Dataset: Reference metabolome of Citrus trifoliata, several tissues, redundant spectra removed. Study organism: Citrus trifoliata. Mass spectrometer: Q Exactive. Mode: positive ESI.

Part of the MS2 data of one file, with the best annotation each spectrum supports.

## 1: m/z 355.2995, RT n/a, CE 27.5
Very strong [50-100%]: 355.2994 [precursor],81.0707 [C6H9+],95.0861 [C7H11+],107.0860 [C8H11+],123.1171 [C9H15+],119.0857 [C9H11+],105.0704 [C8H9+],93.0704 [C7H9+],337.2895 [C25H37+ loss of H2O],121.1016 [C9H13+]
Assignment: Composition C25H39O+; not identified further.

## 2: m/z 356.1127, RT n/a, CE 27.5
Very strong [50-100%]: 338.1023 [C19H16NO5+ loss of H2O]
Strong [20-50%]: 295.0838 [C17H13NO4+•],280.0604 [C16H10NO4+ loss of C3H8O2]
Medium [5-20%]: 323.0785 [C18H13NO5+•],356.1125 [precursor],310.1085 [C18H16NO4+ loss of CH2O2],296.0913 [C17H14NO4+ loss of C2H4O2]
Weak [0-5%]: 294.0758 [C17H12NO4+ loss of C2H6O2],294.1125,134.0603
Assignment: Ion C19H18NO6+, likely [M+H]+ of C19H17NO6; structure open.

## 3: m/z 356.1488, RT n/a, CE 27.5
Very strong [50-100%]: 356.1491 [precursor]
Strong [20-50%]: 324.1227 [C19H18NO4+ loss of CH4O]
Medium [5-20%]: 282.0763 [C16H12NO4+ loss of C4H10O],308.0915 [C18H14NO4+ loss of C2H8O],256.0603 [C14H10NO4+],270.0760 [C15H12NO4+ loss of C5H10O],268.0599 [C15H10NO4+ loss of C5H12O],292.0966 [C18H14NO3+ loss of C2H8O2],306.1124 [C19H16NO3+ loss of CH6O2]
Weak [0-5%]: 266.0813 [C16H12NO3+ loss of C4H10O2]
Assignment: Ion C20H22NO5+, likely [M+H]+ of C20H21NO5; structure open. Likely class: Quinolines and derivatives.
Ranked candidates for C20H21NO5 [M+H]+: Marshmine, C=C(C)C(O)Cc1c(OC)cc(O)c2c(=O)c3cccc(O)c3n(C)c12 7%; COc1cc(O)c2c(=O)c3cccc(O)c3n(C)c2c1C=CC(C)(C)O (in silico) 5%; something else 88%

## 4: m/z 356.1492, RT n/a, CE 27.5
Very strong [50-100%]: 356.1491 [precursor],270.0762 [C15H12NO4+ loss of C5H10O]
Medium [5-20%]: 242.0816 [C14H12NO3+],308.0918 [C18H14NO4+ loss of C2H8O],282.0761 [C16H12NO4+ loss of C4H10O],338.1384 [C20H20NO4+ loss of H2O],240.0654 [C14H10NO3+],256.0604 [C14H10NO4+],285.0997,271.0815
Assignment: Composition C20H22NO5+; not identified further.

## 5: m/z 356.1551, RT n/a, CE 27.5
Very strong [50-100%]: 85.0291 [C4H5O2+],105.0186 [C3H5O4+],127.0391 [C6H7O3+]
Strong [20-50%]: 87.0083 [C3H3O3+],69.0343 [C4H5O+],109.0288 [C6H5O2+],97.0289 [C5H5O2+],145.0496 [C6H9O4+],81.0341 [C5H5O+]
Medium [5-20%]: 231.0499
Assignment: Ion C13H26NO10+, likely [M+NH4]+ of C13H22O10; structure open.

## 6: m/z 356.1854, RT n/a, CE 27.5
Very strong [50-100%]: 229.0859 [C14H13O3+]
Strong [20-50%]: 175.0391 [C10H7O3+],288.1229 [C16H18NO4+ loss of C5H8],356.1856 [precursor],69.0707 [C5H9+],187.0390 [C11H7O3+],213.0547 [C13H9O3+],246.1126 [C14H16NO3+]
Medium [5-20%]: 228.0785 [C14H12O3+•],247.0961 [C14H15O4+]
Assignment: Composition C21H26NO4+; not identified further.

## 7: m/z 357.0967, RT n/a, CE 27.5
Very strong [50-100%]: 357.0968 [precursor],287.0549 [C15H11O6+ loss of C4H6O]
Strong [20-50%]: 286.0471 [C15H10O6+•]
Medium [5-20%]: 257.0445 [C14H9O5+],285.0394 [C15H9O6+ loss of C4H8O],119.0494 [C8H7O+]
Weak [0-5%]: 139.0027,169.0134 [C7H5O5+],121.0287 [C7H5O2+],68.9978
Assignment: Ion C19H17O7+, likely [M+H]+ of C19H16O7; structure open.

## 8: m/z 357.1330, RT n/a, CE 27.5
Very strong [50-100%]: 219.0653 [C12H11O4+]
Strong [20-50%]: 339.1227 [C20H19O5+ loss of H2O]
Medium [5-20%]: 357.1330 [precursor],177.0185 [C9H5O4+],237.0751 [C12H13O5+],109.0652 [C7H9O+],81.0705 [C6H9+],165.0184 [C8H5O4+],147.0440 [C9H7O2+],177.0545 [C10H9O3+]
Assignment: Composition C20H21O6+; not identified further.

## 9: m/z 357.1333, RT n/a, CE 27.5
Very strong [50-100%]: 219.0652 [C12H11O4+]
Strong [20-50%]: 339.1227 [C20H19O5+ loss of H2O]
Medium [5-20%]: 357.1328 [precursor],177.0185 [C9H5O4+],237.0755 [C12H13O5+],109.0652 [C7H9O+],81.0706 [C6H9+],147.0441 [C9H7O2+],165.0184 [C8H5O4+],177.0544 [C10H9O3+]
Assignment: Composition C20H21O6+; not identified further.

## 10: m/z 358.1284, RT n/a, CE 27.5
Very strong [50-100%]: 286.0711 [C15H12NO5+ loss of C4H8O],358.1287 [precursor]
Strong [20-50%]: 215.0577 [C12H9NO3+•],258.0399 [C13H8NO5+]
Medium [5-20%]: 243.0529 [C13H9NO4+•],256.0606 [C14H10NO4+]
Weak [0-5%]: 284.0557,287.0737
Assignment: Ion C19H20NO6+, likely [M+H]+ of C19H19NO6; structure open. Likely class: Quinolines and derivatives.

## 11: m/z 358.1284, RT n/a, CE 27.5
Very strong [50-100%]: 286.0710 [C15H12NO5+ loss of C4H8O],271.0475 [C14H9NO5+•]
Strong [20-50%]: 256.0606 [C14H10NO4+]
Medium [5-20%]: 270.0398 [C14H8NO5+ loss of C5H12O],228.0655 [C13H10NO3+],243.0528
Weak [0-5%]: 287.0748,258.0756,214.0502
Assignment: Ion C19H20NO6+, likely [M+H]+ of C19H19NO6; structure open.

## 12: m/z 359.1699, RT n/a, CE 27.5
Very strong [50-100%]: 197.1173 [C11H17O3+]
Strong [20-50%]: 179.1067 [C11H15O2+],85.0290 [C4H5O2+],133.1013 [C10H13+],107.0860 [C8H11+],135.1169 [C10H15+]
Medium [5-20%]: 161.0962 [C11H13O+],105.0703 [C8H9+],93.0704 [C7H9+],69.0343 [C4H5O+]
Assignment: Ion C17H27O8+, likely [M+H]+ of C17H26O8; structure open.
Ranked candidates for C17H26O8 [M+H]+: CC1(C)CC(OC2OC(CO)C(O)C(O)C2O)CC2(C)OC(=O)C=C12 38%; something else 62%
